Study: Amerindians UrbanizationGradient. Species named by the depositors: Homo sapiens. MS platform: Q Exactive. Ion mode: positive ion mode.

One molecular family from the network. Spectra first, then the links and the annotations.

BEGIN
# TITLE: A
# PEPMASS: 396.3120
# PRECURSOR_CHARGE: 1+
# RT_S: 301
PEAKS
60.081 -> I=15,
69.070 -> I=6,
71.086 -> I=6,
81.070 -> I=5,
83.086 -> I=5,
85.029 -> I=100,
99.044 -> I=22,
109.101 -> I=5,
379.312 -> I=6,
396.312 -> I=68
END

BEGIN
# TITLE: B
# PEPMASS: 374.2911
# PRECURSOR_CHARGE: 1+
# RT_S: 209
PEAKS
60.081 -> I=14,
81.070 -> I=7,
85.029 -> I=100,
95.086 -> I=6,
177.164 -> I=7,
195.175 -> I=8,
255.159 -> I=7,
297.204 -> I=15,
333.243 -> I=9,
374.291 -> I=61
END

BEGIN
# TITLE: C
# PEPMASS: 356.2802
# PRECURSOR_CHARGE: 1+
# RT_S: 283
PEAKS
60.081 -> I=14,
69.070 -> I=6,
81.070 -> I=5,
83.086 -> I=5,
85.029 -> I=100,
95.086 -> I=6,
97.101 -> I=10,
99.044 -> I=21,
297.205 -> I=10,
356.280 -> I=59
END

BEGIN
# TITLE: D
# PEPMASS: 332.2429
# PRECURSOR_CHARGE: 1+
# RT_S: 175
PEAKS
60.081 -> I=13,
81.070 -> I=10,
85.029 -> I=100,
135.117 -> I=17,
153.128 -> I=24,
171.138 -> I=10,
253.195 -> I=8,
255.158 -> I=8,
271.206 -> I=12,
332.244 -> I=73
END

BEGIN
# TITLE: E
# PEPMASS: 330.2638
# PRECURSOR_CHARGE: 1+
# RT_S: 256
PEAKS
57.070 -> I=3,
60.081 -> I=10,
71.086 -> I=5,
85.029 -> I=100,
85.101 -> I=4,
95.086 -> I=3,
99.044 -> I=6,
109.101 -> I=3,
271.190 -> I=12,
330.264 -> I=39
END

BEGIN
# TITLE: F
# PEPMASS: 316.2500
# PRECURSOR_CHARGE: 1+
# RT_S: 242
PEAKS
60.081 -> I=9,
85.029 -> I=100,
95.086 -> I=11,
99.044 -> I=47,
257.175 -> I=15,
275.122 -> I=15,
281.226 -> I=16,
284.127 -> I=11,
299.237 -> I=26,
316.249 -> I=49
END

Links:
C - E: 26.016 (+C2H2)
A - C: 40.032 (+C3H4)
B - C: 18.011 (+H2O)
C - F: 40.030 (+C3H4)
B - D: 42.048 (+C3H6)

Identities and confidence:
E: [M+H]+ of CAR 11:0, C18H35NO4 (rule-based lipid annotation). Branching and the place of the chain on the backbone are not determined.
C: Lipid: CAR 13:1 (C20H37NO4, [M+H]+).
A: Lipid: CAR 16:2 (C23H41NO4, [M+H]+).
B: CAR 13:0;O, C20H39NO5, [M+H]+; acylcarnitine by its class-specific fragments.
F: CAR 10:0, C17H33NO4, [M+H]+; acylcarnitine by its class-specific fragments.
D: CAR 10:0;O, C17H33NO5, [M+H]+; acylcarnitine by its class-specific fragments. Only the carbons, unsaturation and extra oxygens of the chain are known.
